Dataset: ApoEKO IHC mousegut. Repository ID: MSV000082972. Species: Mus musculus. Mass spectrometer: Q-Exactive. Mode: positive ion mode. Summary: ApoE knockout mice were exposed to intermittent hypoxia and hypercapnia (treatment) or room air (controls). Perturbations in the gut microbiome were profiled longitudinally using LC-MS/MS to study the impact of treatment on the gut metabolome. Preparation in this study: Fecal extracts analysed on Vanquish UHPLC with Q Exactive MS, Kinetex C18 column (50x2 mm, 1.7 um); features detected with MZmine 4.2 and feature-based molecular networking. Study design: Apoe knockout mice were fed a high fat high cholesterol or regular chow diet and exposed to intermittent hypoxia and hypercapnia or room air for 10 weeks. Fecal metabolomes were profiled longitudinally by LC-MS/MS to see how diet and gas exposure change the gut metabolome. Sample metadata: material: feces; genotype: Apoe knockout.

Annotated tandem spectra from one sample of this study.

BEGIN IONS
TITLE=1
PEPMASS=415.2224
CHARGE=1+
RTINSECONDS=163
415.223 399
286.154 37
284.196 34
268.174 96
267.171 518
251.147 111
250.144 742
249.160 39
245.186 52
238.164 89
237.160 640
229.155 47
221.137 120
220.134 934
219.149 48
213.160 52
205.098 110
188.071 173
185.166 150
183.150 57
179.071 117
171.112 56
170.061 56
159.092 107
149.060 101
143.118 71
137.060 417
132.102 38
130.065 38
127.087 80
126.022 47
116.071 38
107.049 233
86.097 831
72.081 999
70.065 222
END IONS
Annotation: Ion C23H31N2O5+, likely [M+H]+ of C23H30N2O5; structure open. Estimated probability 0.93.
Chance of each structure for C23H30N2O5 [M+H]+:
  COc1cc(CCC(=O)NCCCCNC(=O)CCc2ccc(O)cc2)ccc1O (in silico) 21%
  other 79%
Peaks:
  70.065: C4H8N+
  72.081: C4H10N+
  86.097: C5H12N+
  107.049: C7H7O+
  127.087: C6H11N2O+
  137.060: C8H9O2+
  143.118: C7H15N2O+
  149.060: C9H9O2+
  159.092: C10H11N2+
  170.061: C11H8NO+
  171.112: C8H15N2O2+
  179.071: C10H11O3+
  183.150: C10H19N2O+
  185.166: C10H21N2O+
  188.071: C11H10NO2+
  205.098: C11H13N2O2+
  213.160: C11H21N2O2+
  219.149: C13H19N2O+
  220.134: C13H18NO2+
  229.155: C11H21N2O3+
  237.160: C13H21N2O2+
  245.186: C12H25N2O3+
  250.144: C14H20NO3+
  267.171: C14H23N2O3+
  415.223: C23H31N2O5+ precursor

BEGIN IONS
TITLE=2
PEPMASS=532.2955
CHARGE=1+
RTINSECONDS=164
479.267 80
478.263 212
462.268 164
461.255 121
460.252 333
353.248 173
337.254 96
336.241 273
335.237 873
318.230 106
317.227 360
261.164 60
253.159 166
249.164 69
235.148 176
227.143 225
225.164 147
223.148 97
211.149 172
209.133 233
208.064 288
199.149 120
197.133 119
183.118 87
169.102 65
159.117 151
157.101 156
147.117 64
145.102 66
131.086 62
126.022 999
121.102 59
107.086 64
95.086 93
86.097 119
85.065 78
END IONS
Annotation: Ion C26H46NO8S+, likely [M+H]+ of C26H45NO8S; structure open. Class: Steroids and steroid derivatives. Estimated probability 0.95.
Chance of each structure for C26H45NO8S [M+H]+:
  CC(CCC(=O)NCCS(=O)(=O)O)C1CCC2(O)C3C(O)CC4CC(O)CC(O)C4(C)C3CCC12C 4%
  CC(CCC(=O)NCCS(=O)(=O)O)C1CCC2C3C(O)C(O)C4CC(O)CCC4(C)C3CC(O)C12C (in silico) 3%
  CC(CCC(=O)NCCS(=O)(=O)O)C1C(O)CC2C3C(O)C(O)C4CC(O)CCC4(C)C3CCC21C (in silico) 3%
  other 90%
Peaks:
  85.065: C5H9O+
  86.097: C5H12N+
  95.086: C7H11+
  107.086: C8H11+
  121.102: C9H13+
  126.022: C2H8NO3S+
  131.086: C10H11+
  145.102: C11H13+
  147.117: C11H15+
  157.101: C12H13+
  159.117: C12H15+
  169.102: C13H13+
  183.118: C14H15+
  197.133: C15H17+
  199.149: C15H19+
  208.064: C7H14NO4S+
  209.133: C16H17+
  211.149: C16H19+
  223.148: C17H19+
  225.164: C17H21+
  227.143: C16H19O+
  235.148: C18H19+
  249.164: C19H21+
  253.159: C18H21O+
  261.164: C20H21+
  317.227: C24H29+
  335.237: C24H31O+
  337.254: C24H33O+
  353.248: C24H33O2+
  460.252: C26H38NO4S+ (H8O4 lost)
  478.263: C26H40NO5S+ (3 H2O lost)

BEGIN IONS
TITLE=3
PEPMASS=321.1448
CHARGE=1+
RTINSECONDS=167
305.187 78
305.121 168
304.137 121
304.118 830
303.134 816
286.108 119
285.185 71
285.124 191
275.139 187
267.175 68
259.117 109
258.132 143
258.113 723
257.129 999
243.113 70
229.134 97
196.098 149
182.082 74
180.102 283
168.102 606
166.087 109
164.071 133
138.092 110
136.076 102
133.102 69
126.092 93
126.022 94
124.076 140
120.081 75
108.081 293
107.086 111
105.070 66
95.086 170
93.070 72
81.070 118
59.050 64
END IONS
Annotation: Ion formula C16H21N2O5+; adduct and structure open. Estimated probability 0.95.
Peaks:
  59.050: C3H7O+
  81.070: C6H9+
  93.070: C7H9+
  95.086: C7H11+
  105.070: C8H9+
  107.086: C8H11+
  108.081: C7H10N+
  120.081: C8H10N+
  124.076: C7H10NO+
  126.092: C7H12NO+
  133.102: C10H13+
  136.076: C8H10NO+
  138.092: C8H12NO+
  164.071: C9H10NO2+
  166.087: C9H12NO2+
  168.102: C9H14NO2+
  180.102: C10H14NO2+
  182.082: C9H12NO3+
  196.098: C10H14NO3+
  229.134: C14H17N2O+ (C2H4O4 lost)
  243.113: C14H15N2O2+ (C2H6O3 lost)
  257.129: C15H17N2O2+ (CH2O2 + H2O lost)
  258.113: C15H16NO3+ (CH5NO2 lost)
  275.139: C15H19N2O3+ (CH2O2 lost)
  285.124: C16H17N2O3+ (2 H2O lost)
  286.108: C16H16NO4+ (H2O + NH3 lost)
  303.134: C16H19N2O4+ (H2O lost)
  304.118: C16H18NO5+ (NH3 lost)
